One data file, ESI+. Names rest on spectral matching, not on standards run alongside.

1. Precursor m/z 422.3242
69.070 7 C5H9+
81.070 9 C6H9+
95.086 13 C7H11+
107.086 7 C8H11+
109.101 12 C8H13+
121.101 16 C9H13+
175.149 9 C13H19+
323.255 8 C18H36NaO3+
371.294 9
422.324 100 C23H45NNaO4+ (precursor)
Ion C23H45NNaO4+, likely [M+Na]+ of C23H45NO4; structure open. Likely class: Carboxylic acids and derivatives. Another ion of the same compound would help confirm this. It comes off at 347 s.

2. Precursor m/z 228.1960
67.055 27 C5H7+
69.070 30 C5H9+
81.070 53 C6H9+
83.086 46 C6H11+
95.086 100 C7H11+
100.112 53 C6H14N+
109.101 72 C8H13+
133.102 27 C10H13+
175.149 55 C13H19+
193.159 39 C13H21O+
The ion is C13H26NO2+. It comes off at 350 s.

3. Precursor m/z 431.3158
119.086 30 C9H11+
151.076 42 C9H11O2+
161.133 24 C12H17+
253.195 32 C19H25+
255.211 35 C19H27+
271.206 100 C19H27O+
272.209 24
273.222 45 C19H29O+
289.216 24 C19H29O2+
413.305 22 C27H41O3+
The ion is C27H43O4+. It comes off at 360 s.

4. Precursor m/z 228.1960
67.055 35 C5H7+
81.070 50 C6H9+
83.086 47 C6H11+
95.086 100 C7H11+
97.101 32 C7H13+
100.112 36 C6H14N+
109.101 73 C8H13+
163.965 29
175.149 72 C13H19+
193.159 30 C13H21O+
The ion is C13H26NO2+. It comes off at 361 s.

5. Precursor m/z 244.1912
81.070 11 C6H9+
83.086 9 C6H11+
95.086 9 C7H11+
107.086 8 C8H11+
107.967 10
163.148 21 C12H19+
180.175 26 C12H22N+
208.170 13 C13H22NO+
226.180 100 C13H24NO2+
227.184 20
Ion C13H26NO3+, likely [M+H]+ of C13H25NO3; structure open. Likely class: Fatty Acyls. It comes off at 362 s.
Ranked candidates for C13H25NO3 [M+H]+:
21% 13-amino-13-oxotridecanoic acid, NC(=O)CCCCCCCCCCCC(=O)O (in silico)
79% other

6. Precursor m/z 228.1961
55.055 24 C4H7+
81.070 44 C6H9+
83.086 45 C6H11+
95.086 100 C7H11+
97.101 24 C7H13+
100.112 26 C6H14N+
109.101 73 C8H13+
163.965 37
175.149 69 C13H19+
193.160 25 C13H21O+
The ion is C13H26NO2+. It comes off at 372 s.

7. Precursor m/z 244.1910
81.070 14 C6H9+
83.086 9 C6H11+
95.086 11 C7H11+
109.065 10 C7H9O+
121.102 9 C9H13+
163.148 19 C12H19+
180.175 22 C12H22N+
208.170 12 C13H22NO+
226.180 100 C13H24NO2+
227.184 17
Ion C13H26NO3+, likely [M+H]+ of C13H25NO3; structure open. It comes off at 373 s.
Ranked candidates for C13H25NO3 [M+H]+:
21% 13-amino-13-oxotridecanoic acid, NC(=O)CCCCCCCCCCCC(=O)O (in silico)
79% other

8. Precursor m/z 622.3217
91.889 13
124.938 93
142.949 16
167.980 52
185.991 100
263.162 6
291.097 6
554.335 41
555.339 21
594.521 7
No confident match or formula. It comes off at 381 s.

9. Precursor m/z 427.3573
69.070 13 C5H9+
81.070 10 C6H9+
95.086 15 C7H11+
109.102 15 C8H13+
149.096 18 C10H13O+
165.091 100 C10H13O2+
166.095 13
188.071 12
203.107 23 C13H15O2+
427.357 17 C29H47O2+ (precursor)
The ion is C29H47O2+. It comes off at 382 s.

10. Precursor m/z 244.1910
81.070 10 C6H9+
83.086 13 C6H11+
95.086 15 C7H11+
107.967 9
121.102 9 C9H13+
163.148 24 C12H19+
180.175 34 C12H22N+
208.170 9 C13H22NO+
226.180 100 C13H24NO2+
227.184 13
Ion C13H26NO3+, likely [M+H]+ of C13H25NO3; structure open. It comes off at 383 s.
Ranked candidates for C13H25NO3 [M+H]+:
21% 13-amino-13-oxotridecanoic acid, NC(=O)CCCCCCCCCCCC(=O)O (in silico)
79% other

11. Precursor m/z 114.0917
55.055 11 C4H7+
58.066 10 C3H8N+
70.066 29 C4H8N+
71.029 18
72.081 64 C4H10N+
73.076 15
74.097 14
96.081 21 C6H10N+
98.097 11
114.092 100 C6H12NO+ (precursor)
The ion is C6H12NO+. It comes off at 387 s.

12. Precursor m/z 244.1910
81.070 11 C6H9+
83.086 11 C6H11+
95.086 11 C7H11+
107.967 13
163.148 17 C12H19+
180.175 26 C12H22N+
181.159 8 C12H21O+
208.170 12 C13H22NO+
226.180 100 C13H24NO2+
227.184 17
Ion C13H26NO3+, likely [M+H]+ of C13H25NO3; structure open. It comes off at 394 s.
Ranked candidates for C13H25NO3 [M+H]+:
21% 13-amino-13-oxotridecanoic acid, NC(=O)CCCCCCCCCCCC(=O)O (in silico)
79% other

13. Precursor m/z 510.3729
71.086 7 C5H11+
81.070 10 C6H9+
83.086 9 C6H11+
95.086 13 C7H11+
109.101 8 C8H13+
135.117 9 C10H15+
142.027 100 C2H9NO4P+
147.117 15 C11H15+
161.133 15 C12H17+
369.352 16 C27H45+
Level 3: C29H52NO4P | [M+H]+ | CC(C)CCCC(C)C1CCC2C3CC=C4CC(OP(=O)(O)OCCN)CCC4(C)C3CCC12C or isomer. It comes off at 398 s.

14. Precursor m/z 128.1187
55.055 7 C4H7+
59.061 22 C2H7N2+
60.045 18
70.066 46 C4H8N+
82.065 9 C5H8N+
83.061 10 C4H7N2+
85.076 28 C4H9N2+
86.060 8
111.092 100 C6H11N2+
128.119 13 C6H14N3+ (precursor)
The ion is C6H14N3+. It comes off at 404 s.
Ranked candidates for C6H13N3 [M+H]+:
10% 2-(2-methyl-4,5-dihydroimidazol-1-yl)ethanamine, CC1=NCCN1CCN
90% other

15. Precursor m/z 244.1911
81.070 15 C6H9+
83.086 16 C6H11+
107.967 22
121.102 15 C9H13+
162.907 14
163.148 23 C12H19+
180.175 31 C12H22N+
181.159 12 C12H21O+
226.180 100 C13H24NO2+
227.184 18
Ion C13H26NO3+, likely [M+H]+ of C13H25NO3; structure open. Likely class: Fatty Acyls. It comes off at 405 s.
Ranked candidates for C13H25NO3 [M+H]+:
21% 13-amino-13-oxotridecanoic acid, NC(=O)CCCCCCCCCCCC(=O)O (in silico)
79% other

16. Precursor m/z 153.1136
70.065 23 C4H8N+
89.002 26
95.060 30 C5H7N2+
98.008 15
110.072 32 C5H8N3+
111.080 29
111.092 46 C6H11N2+
112.087 100 C5H10N3+
136.088 33 C7H10N3+
153.114 86 C7H13N4+ (precursor)
The ion is C7H13N4+. It comes off at 407 s.

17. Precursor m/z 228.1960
67.055 37 C5H7+
69.070 32 C5H9+
81.070 43 C6H9+
83.086 53 C6H11+
90.977 36
95.086 100 C7H11+
109.101 63 C8H13+
163.965 37
175.149 72 C13H19+
193.159 33 C13H21O+
The ion is C13H26NO2+. Likely class: Fatty Acyls. It comes off at 408 s.

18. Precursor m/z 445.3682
69.070 19 C5H9+
81.070 9 C6H9+
83.086 13 C6H11+
97.101 10 C7H13+
149.096 8 C10H13O+
165.091 100 C10H13O2+
166.094 12
177.091 8 C11H13O2+
205.122 14 C13H17O2+
427.358 14 C29H47O2+
The ion is C29H49O3+. Likely class: Prenol lipids. It comes off at 411 s.

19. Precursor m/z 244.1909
81.070 65 C6H9+
83.086 73 C6H11+
95.086 43 C7H11+
97.101 64 C7H13+
107.086 36 C8H11+
121.101 42 C9H13+
163.148 95 C12H19+
180.175 31 C12H22N+
181.159 71 C12H21O+
226.180 100 C13H24NO2+
The ion is C13H26NO3+. Likely class: Fatty Acyls. It comes off at 416 s.

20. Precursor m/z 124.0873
54.034 1 C3H4N+
56.050 1 C3H6N+
68.050 1 C4H6N+
81.045 7 C4H5N2+
82.053 7
83.061 15 C4H7N2+
84.045 3
96.068 1
107.061 2 C6H7N2+
124.087 100 C6H10N3+ (precursor)
The ion is C6H10N3+. It comes off at 418 s.

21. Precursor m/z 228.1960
67.055 27 C5H7+
69.070 21 C5H9+
81.070 39 C6H9+
83.086 44 C6H11+
95.086 100 C7H11+
97.101 30 C7H13+
109.101 62 C8H13+
133.102 23 C10H13+
175.148 70 C13H19+
193.159 29 C13H21O+
The ion is C13H26NO2+. It comes off at 419 s.

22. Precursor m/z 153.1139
70.066 31 C4H8N+
71.061 13 C3H7N2+
72.081 12 C4H10N+
95.061 22 C5H7N2+
110.072 33 C5H8N3+
111.079 28
111.092 42 C6H11N2+
112.087 100 C5H10N3+
136.087 29 C7H10N3+
153.114 78 C7H13N4+ (precursor)
The ion is C7H13N4+. It comes off at 419 s.

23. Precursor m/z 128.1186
59.061 23 C2H7N2+
60.045 11
70.065 44 C4H8N+
82.065 5 C5H8N+
83.061 9 C4H7N2+
85.076 32 C4H9N2+
86.060 5
111.092 100 C6H11N2+
112.095 7
128.119 12 C6H14N3+ (precursor)
The ion is C6H14N3+. It comes off at 420 s.
Ranked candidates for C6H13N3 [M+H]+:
10% 2-(2-methyl-4,5-dihydroimidazol-1-yl)ethanamine, CC1=NCCN1CCN
90% other

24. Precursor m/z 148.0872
66.034 16 C4H4N+
67.030 100 C3H3N2+
105.070 7
107.061 43 C6H7N2+
108.056 11 C5H6N3+
108.068 23 C6H8N2+•
109.076 13 C6H9N2+
122.072 17 C6H8N3+
123.965 10
148.087 71 C8H10N3+ (precursor)
Tentative composition C8H10N3+. It comes off at 421 s.

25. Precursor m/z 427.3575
57.070 10 C4H9+
69.070 18 C5H9+
81.070 11 C6H9+
83.086 14 C6H11+
97.101 12 C7H13+
149.096 42 C10H13O+
165.091 100 C10H13O2+
191.108 11 C12H15O2+
205.123 11 C13H17O2+
427.359 10 C29H47O2+ (precursor)
The ion is C29H47O2+. It comes off at 421 s.

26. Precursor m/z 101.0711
57.070 2
58.066 5 C3H8N+
59.061 100 C2H7N2+
60.045 12 C2H6NO+
60.064 3
72.081 3
74.097 14
101.071 7 C4H9N2O+ (precursor)
Ion C4H9N2O+, likely [M+H]+ of C4H8N2O; structure open. Likely class: Carboxylic acids and derivatives. It comes off at 421 s.
Ranked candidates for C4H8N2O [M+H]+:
20% CC(=O)N(C)C=N (in silico)
80% other

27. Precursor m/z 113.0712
54.034 12 C3H4N+
58.066 9 C3H8N+
70.065 25 C4H8N+
71.061 13 C3H7N2+
72.081 13
83.061 100 C4H7N2+
95.060 18 C5H7N2+
96.081 16
97.076 8
113.071 24 C5H9N2O+ (precursor)
Ion C5H9N2O+, likely [M+H]+ of C5H8N2O; structure open. It comes off at 425 s.

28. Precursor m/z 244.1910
81.070 22 C6H9+
83.086 22 C6H11+
95.086 21 C7H11+
97.101 17 C7H13+
107.086 14 C8H11+
121.101 15 C9H13+
163.148 37 C12H19+
180.175 32 C12H22N+
181.159 23 C12H21O+
226.180 100 C13H24NO2+
Ion C13H26NO3+, likely [M+H]+ of C13H25NO3; structure open. It comes off at 427 s.
Ranked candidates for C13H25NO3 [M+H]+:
21% 13-amino-13-oxotridecanoic acid, NC(=O)CCCCCCCCCCCC(=O)O (in silico)
79% other

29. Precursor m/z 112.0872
54.034 12 C3H4N+
69.045 7 C3H5N2+
70.066 41 C4H8N+
71.061 16 C3H7N2+
83.061 69 C4H7N2+
85.076 8 C4H9N2+
89.002 10
95.060 15 C5H7N2+
96.081 12
112.087 100 C5H10N3+ (precursor)
The ion is C5H10N3+. It comes off at 427 s.

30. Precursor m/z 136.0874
55.042 14
68.050 19 C4H6N+
93.045 14 C5H5N2+
95.061 72 C5H7N2+
96.056 36 C4H6N3+
96.068 30
107.086 13
109.076 39 C6H9N2+
111.056 36
136.087 100 C7H10N3+ (precursor)
The ion is C7H10N3+. It comes off at 427 s.

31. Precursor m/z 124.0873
54.034 1 C3H4N+
56.050 1 C3H6N+
68.050 1 C4H6N+
81.045 8 C4H5N2+
82.053 9
83.061 14 C4H7N2+
84.045 3
96.068 1
107.061 3 C6H7N2+
124.087 100 C6H10N3+ (precursor)
The ion is C6H10N3+. It comes off at 429 s.

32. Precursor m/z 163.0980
54.034 39 C3H4N+
81.045 40 C4H5N2+
82.053 43
97.076 13 C5H9N2+
122.072 100 C6H8N3+
123.079 45 C6H9N3+•
124.087 10 C6H10N3+
136.087 30 C7H10N3+
140.082 19
163.098 85 C8H11N4+ (precursor)
The ion is C8H11N4+. It comes off at 429 s.

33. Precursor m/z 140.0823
58.029 9 C2H4NO+
70.065 9 C4H8N+
74.097 34
95.061 9 C5H7N2+
98.071 100 C4H8N3+
98.097 10
99.055 15 C4H7N2O+
116.972 17
122.072 47 C6H8N3+
140.082 39 C6H10N3O+ (precursor)
Ion C6H10N3O+, likely [M+H]+ of C6H9N3O; structure open. It comes off at 429 s.

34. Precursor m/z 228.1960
67.055 28 C5H7+
69.070 23 C5H9+
81.070 50 C6H9+
83.086 44 C6H11+
95.086 100 C7H11+
97.101 28 C7H13+
109.101 60 C8H13+
133.102 22 C10H13+
175.149 58 C13H19+
193.159 27 C13H21O+
The ion is C13H26NO2+. It comes off at 430 s.

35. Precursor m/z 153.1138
70.065 24 C4H8N+
71.061 11 C3H7N2+
85.076 17 C4H9N2+
95.060 21 C5H7N2+
110.071 33 C5H8N3+
111.079 23
111.092 45 C6H11N2+
112.087 100 C5H10N3+
136.087 29 C7H10N3+
153.114 67 C7H13N4+ (precursor)
The ion is C7H13N4+. It comes off at 430 s.

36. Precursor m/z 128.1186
59.061 25 C2H7N2+
60.045 13
70.065 49 C4H8N+
83.061 8 C4H7N2+
85.076 40 C4H9N2+
86.060 3
87.092 4 C4H11N2+
111.092 100 C6H11N2+
112.095 6
128.119 14 C6H14N3+ (precursor)
The ion is C6H14N3+. It comes off at 430 s.
Ranked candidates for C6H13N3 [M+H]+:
10% 2-(2-methyl-4,5-dihydroimidazol-1-yl)ethanamine, CC1=NCCN1CCN
90% other

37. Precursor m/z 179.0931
95.061 19 C5H7N2+
110.071 7 C5H8N3+
120.056 6 C6H6N3+
135.117 14
136.087 8 C7H10N3+
137.083 100 C6H9N4+
138.103 7
139.098 7
161.082 7 C8H9N4+
179.093 20 C8H11N4O+ (precursor)
Tentative composition C8H11N4O+. It comes off at 431 s.

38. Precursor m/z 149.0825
66.034 7 C4H4N+
67.029 100 C3H3N2+
107.061 18 C6H7N2+
108.056 9 C5H6N3+
108.068 21 C6H8N2+•
109.064 4
109.076 12 C6H9N2+
111.079 5
122.072 13 C6H8N3+
149.082 32 C7H9N4+ (precursor)
The ion is C7H9N4+. It comes off at 431 s.

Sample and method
Sample origin: Homo sapiens
Instrument: Q Exactive
Preparation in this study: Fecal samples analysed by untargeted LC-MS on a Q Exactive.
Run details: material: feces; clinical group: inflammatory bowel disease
Project: IBD Stool Samples Metabolomics
Keywords: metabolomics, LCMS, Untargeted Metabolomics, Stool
